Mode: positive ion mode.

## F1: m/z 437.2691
159.1174 3
175.1484 5 C13H19+
177.0913 5 C11H13O2+
177.1279 3
205.0862 100 C12H13O3+
215.1799 5 C16H23+
233.1902 87 C16H25O+
437.2681 23 C28H37O4+ precursor
Call: Ion formula C28H37O4+; adduct and structure open. Confidence 0.91. Retention time: 5.3 min.

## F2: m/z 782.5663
81.0700 5 C6H9+
83.0857 4
86.0966 53 C5H12N+
95.0855 10 C7H11+
146.9818 100 C2H5NaO4P+
184.0737 55
185.0760 3
568.2086 3
577.5170 14 C35H70NaO4+
599.5005 47 C37H68NaO4+
682.2708 3
723.4946 30 C39H73NaO8P+
754.5540 3
782.5646 31 C42H82NNaO8P+ precursor
Call: [M+Na]+ of PC 34:1, C42H82NO8P. Confidence 0.94. Retention time: 5.4 min.

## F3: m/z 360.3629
91.0544 40 C7H7+
105.0336 2
163.0759 3
268.3001 27 C18H38N+
319.2241 1
360.3632 100 C25H46N+ precursor
Call: [M]+ of C25H46N: Cetalkonium, CCCCCCCCCCCCCCCC[N+](C)(C)Cc1ccccc1, or an isomer much like it. Confidence 0.93. Retention time: 5.4 min.
Candidates for C25H46N [M]+, with the chance of each: Cetalkonium, CCCCCCCCCCCCCCCC[N+](C)(C)Cc1ccccc1, p=0.47; other, p=0.53

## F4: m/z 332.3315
85.1014 2 C6H13+
91.0544 53 C7H7+
119.0857 5 C9H11+
134.0965 1
136.1122 36 C9H14N+
240.2690 14 C16H34N+
332.3315 100 C23H42N+ precursor
Call: Ion formula C23H42N+; adduct and structure open. Likely class: Benzene and substituted derivatives. Confidence 1.00. Retention time: 5.4 min.

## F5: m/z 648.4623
81.0701 19 C6H9+
83.0858 15 C6H11+
85.1014 3
89.0599 3
93.0700 4
95.0857 16 C7H11+
97.1013 13 C7H13+
107.0856 4 C8H11+
109.1013 14 C8H13+
111.1170 3
121.1013 6 C9H13+
123.1169 10 C9H15+
135.1170 4 C10H15+
137.1325 3
237.2209 4 C16H29O+
240.2324 5 C15H30NO+
271.2281 3
507.4415 100 C32H59O4+
Call: phosphatidylethanolamine; PE 29:1; C34H66NO8P; [M+H]+. Sum composition; the individual chains are not resolved. Retention time: 5.4 min.

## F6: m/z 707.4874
79.0545 5 C6H7+
81.0702 32 C6H9+
83.0858 12 C6H11+
85.1015 6 C6H13+
95.0857 35 C7H11+
97.1011 19 C7H13+
107.0854 4
109.1012 12 C8H13+
111.1170 5 C8H15+
121.1015 5 C9H13+
123.1169 5 C9H15+
134.9821 5
135.1169 4
149.1328 3
218.0843 3
258.2340 3
299.2585 5 C18H35O3+
315.2567 3
535.4726 100 C34H63O4+
578.5290 4
595.4649 8
610.7297 3
Call: Ion C37H72O10P+, likely [M+H]+ of C37H71O10P; structure open. Confidence 0.98. Retention time: 5.5 min.

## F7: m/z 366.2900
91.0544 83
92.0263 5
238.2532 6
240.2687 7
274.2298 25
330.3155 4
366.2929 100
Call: No annotation. Retention time: 5.5 min.

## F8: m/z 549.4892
79.0545 8 C6H7+
81.0701 55 C6H9+
83.0857 30 C6H11+
85.1014 13 C6H13+
93.0701 12 C7H9+
95.0857 71 C7H11+
97.0650 7 C6H9O+
97.1014 23 C7H13+
107.0856 8 C8H11+
109.1014 31 C8H13+
111.1171 14 C8H15+
115.0755 5 C6H11O2+
117.0914 9 C6H13O2+
121.1013 17 C9H13+
123.1170 14 C9H15+
135.1173 14 C10H15+
137.1326 9 C10H17+
149.1328 8 C11H17+
251.2375 8 C17H31O+
283.2628 11 C18H35O2+
299.2584 21 C18H35O3+
549.4886 100 C35H65O4+ precursor
Call: Ion formula C35H65O4+; adduct and structure open. Likely class: Glycerolipids. Confidence 1.00. Retention time: 5.5 min.

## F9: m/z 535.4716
79.0546 6 C6H7+
81.0702 52 C6H9+
83.0857 29 C6H11+
85.1016 9 C6H13+
93.0699 11 C7H9+
95.0857 60 C7H11+
97.1014 28 C7H13+
107.0858 7 C8H11+
109.1013 28 C8H13+
111.1170 12 C8H15+
121.1012 16 C9H13+
123.1171 15 C9H15+
125.1329 2
135.1171 9 C10H15+
137.1325 12 C10H17+
149.1327 7 C11H17+
151.1484 5 C11H19+
163.1487 3 C12H19+
219.2110 5 C16H27+
237.2219 5 C16H29O+
447.3479 2
535.4727 100 C34H63O4+ precursor
Call: Best ion formula, uncertain: C34H63O4+. Retention time: 5.5 min.

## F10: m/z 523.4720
79.0545 3
81.0702 47 C6H9+
83.0858 30 C6H11+
85.1014 23 C6H13+
95.0857 76 C7H11+
97.1013 27 C7H13+
99.0805 2
109.1013 37 C8H13+
111.1169 17 C8H15+
123.1169 20 C9H15+
125.1324 4 C9H17+
137.1325 10 C10H17+
151.1483 6 C11H19+
207.2112 3 C15H27+
225.2217 3 C15H29O+
447.3470 2
523.4725 100 C33H63O4+ precursor
Call: Best ion formula, uncertain: C33H63O4+. Confidence 0.66. Retention time: 5.5 min.

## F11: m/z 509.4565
79.0543 2
81.0702 47 C6H9+
83.0858 29 C6H11+
85.1013 19 C6H13+
95.0857 65 C7H11+
97.1014 25 C7H13+
109.1014 40 C8H13+
111.1168 13 C8H15+
123.1172 22 C9H15+
125.1324 2
137.1326 9 C10H17+
151.1482 2
211.2055 6 C14H27O+
225.0682 18
239.2369 2
425.3079 1
447.3493 2
453.2170 8
509.4558 100 C32H61O4+ precursor
Call: Best ion formula, uncertain: C32H61O4+. Possibly formed in the source. Confidence 0.81. Retention time: 5.6 min.

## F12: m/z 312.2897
89.0595 3
133.0858 2
239.1495 7
252.2689 100 C17H34N+
253.2531 32 C17H33O+
294.2794 8 C19H36NO+
312.2901 10 C19H38NO2+ precursor
Call: Ion formula C19H38NO2+; adduct and structure open. Confidence 1.00. Retention time: 5.6 min.

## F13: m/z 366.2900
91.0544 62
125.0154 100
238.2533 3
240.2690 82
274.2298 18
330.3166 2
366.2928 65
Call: Not annotated. Retention time: 5.6 min.

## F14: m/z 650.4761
81.0702 18 C6H9+
83.0858 14 C6H11+
85.1014 9 C6H13+
95.0857 27 C7H11+
97.1014 15 C7H13+
109.1014 18 C8H13+
111.1171 6 C8H15+
123.1169 12 C9H15+
125.1329 2
137.1324 5 C10H17+
184.0740 5
240.2328 3
495.4402 5 C31H59O4+
509.4569 100 C32H61O4+
Call: PE 29:0, C34H68NO8P, [M+H]+; phosphatidylethanolamine by its class-specific fragments. Retention time: 5.6 min.

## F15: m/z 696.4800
81.0702 18 C6H9+
83.0858 13 C6H11+
85.1014 4
95.0857 23 C7H11+
97.1014 13 C7H13+
109.1014 15 C8H13+
111.1169 3
121.1013 4 C9H13+
123.1170 11 C9H15+
135.1169 5 C10H15+
137.1328 3
149.1324 3
271.2274 4 C16H31O3+
507.4416 100 C32H59O4+
524.4766 25
Call: Lipid: PG 29:1 (C35H67O10P, [M+NH4]+). Retention time: 5.6 min.

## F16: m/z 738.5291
81.0701 21 C6H9+
83.0857 11 C6H11+
85.1015 5 C6H13+
93.0700 4 C7H9+
95.0857 28 C7H11+
97.1013 12 C7H13+
107.0856 3
109.1013 10 C8H13+
111.1170 6 C8H15+
121.1015 8 C9H13+
123.1169 6 C9H15+
135.1170 6 C10H15+
137.1325 3
151.1483 3
233.2265 2
299.2578 11 C18H35O3+
535.4729 3
549.4882 100 C35H65O4+
Call: Fragments are those of a phosphatidylglycerol (or its isomer BMP). Mass fits PG 32:1, C38H73O10P, as [M+NH4]+. Sum composition; the individual chains are not resolved. Retention time: 5.6 min.

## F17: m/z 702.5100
79.0547 8 C6H7+
81.0702 21 C6H9+
83.0858 9 C6H11+
85.1013 8 C6H13+
91.0547 3
93.0701 16 C7H9+
95.0856 23 C7H11+
97.1015 8 C7H13+
107.0855 8 C8H11+
109.1014 19 C8H13+
111.1169 3
121.1013 13 C9H13+
123.1164 4 C9H15+
133.1012 3
135.1170 7 C10H15+
149.1328 3
161.1323 3
169.0264 4
195.0034 22
313.2753 4
561.4885 22 C36H65O4+
573.4893 100 C37H65O4+
Call: Ion formula C38H73NO8P+; adduct and structure open. Confidence 0.99. Retention time: 5.6 min.

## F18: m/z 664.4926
81.0701 16 C6H9+
83.0857 11 C6H11+
85.1014 6 C6H13+
95.0857 24 C7H11+
97.1013 9 C7H13+
109.1013 12 C8H13+
111.1170 7 C8H15+
123.1169 9 C9H15+
125.1327 2
137.1326 5 C10H17+
151.1485 2
268.2635 5 C17H34NO+
299.2586 2
523.4725 100 C33H63O4+
Call: Lipid: PE 30:0 (C35H70NO8P, [M+H]+). Retention time: 5.6 min.

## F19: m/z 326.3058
95.0857 3
266.2845 100 C18H36N+
267.2685 26 C18H35O+
284.2950 2
308.2951 8 C20H38NO+
326.3059 10 C20H40NO2+ precursor
Call: Ion C20H40NO2+, likely [M+H]+ of C20H39NO2; structure open. Confidence 0.89. Retention time: 5.6 min.

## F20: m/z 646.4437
81.0702 26 C6H9+
83.0858 10 C6H11+
89.0601 6
95.0858 41 C7H11+
97.1013 11 C7H13+
109.1013 25 C8H13+
123.1172 7 C9H15+
135.1164 5 C10H15+
151.1490 9 C11H19+
152.9346 5
164.1761 5
240.2326 6 C15H30NO+
263.9971 7
267.7238 6
271.2274 100 C16H31O3+
505.4249 74 C32H57O4+
Call: PE 29:2, C34H64NO8P, [M+H]+; phosphatidylethanolamine by its class-specific fragments. Retention time: 5.7 min.

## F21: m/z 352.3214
81.0702 2
83.0858 2
95.0857 2
111.0446 7 C6H7O2+
240.2680 4 C16H34N+
242.2842 7 C16H36N+
292.2999 100 C20H38N+
293.2842 14 C20H37O+
334.3109 7 C22H40NO+
352.3208 13 C22H42NO2+ precursor
Call: Ion formula C22H42NO2+; adduct and structure open. Confidence 1.00. Retention time: 5.7 min.

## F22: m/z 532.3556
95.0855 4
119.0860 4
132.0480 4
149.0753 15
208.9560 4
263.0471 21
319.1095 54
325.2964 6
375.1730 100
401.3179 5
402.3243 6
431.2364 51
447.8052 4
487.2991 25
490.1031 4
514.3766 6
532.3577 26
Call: Not annotated. Retention time: 5.8 min.

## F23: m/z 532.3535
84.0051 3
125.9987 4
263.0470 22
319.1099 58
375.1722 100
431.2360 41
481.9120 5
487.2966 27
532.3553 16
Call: Unassigned. Retention time: 5.8 min.

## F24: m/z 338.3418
81.0702 33 C6H9+
83.0857 64 C6H11+
85.1013 18 C6H13+
86.0602 8 C4H8NO+
93.0700 20 C7H9+
95.0856 43 C7H11+
97.0649 16 C6H9O+
97.1013 58 C7H13+
100.0758 20 C5H10NO+
109.1014 31 C8H13+
111.0805 21 C7H11O+
111.1168 36 C8H15+
114.0916 19 C6H12NO+
121.1013 31 C9H13+
123.1170 21 C9H15+
125.0958 8 C8H13O+
135.1169 32 C10H15+
149.1328 24 C11H17+
163.1483 14 C12H19+
303.3052 36 C22H39+
321.3154 45 C22H41O+
338.3418 100 C22H44NO+ precursor
Call: Ion formula C22H44NO+; adduct and structure open. Confidence 1.00. Retention time: 5.8 min.

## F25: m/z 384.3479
81.0702 17 C6H9+
83.0859 27 C6H11+
93.0700 7 C7H9+
95.0855 21 C7H11+
97.0650 6 C6H9O+
97.1013 27 C7H13+
100.0760 10 C5H10NO+
107.0857 8 C8H11+
109.1010 13 C8H13+
111.0805 8 C7H11O+
111.1168 17 C8H15+
114.0916 11 C6H12NO+
121.1012 14 C9H13+
123.1171 8 C9H15+
125.1326 6 C9H17+
128.1071 7 C7H14NO+
135.1170 16 C10H15+
149.1328 15 C11H17+
163.1484 8 C12H19+
303.3048 23 C22H39+
321.3152 33 C22H41O+
338.3418 100 C22H44NO+
Call: Ion C23H46NO3+, likely [M+H]+ of C23H45NO3; structure open. Confidence 0.98. Retention time: 5.8 min.
Candidates for C23H45NO3 [M+H]+, with the chance of each: 23-amino-23-oxotricosanoic acid, NC(=O)CCCCCCCCCCCCCCCCCCCCCC(=O)O, p=0.14; other, p=0.86

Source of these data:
Organism or sample type: Bacillus cereus
MS platform: Q Exactive
Preparation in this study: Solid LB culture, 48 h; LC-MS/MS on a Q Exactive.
Sample metadata: genotype: eps mutant; medium: LB agar; time: 48 h; strain: AH187
Project: Baccereus
MassIVE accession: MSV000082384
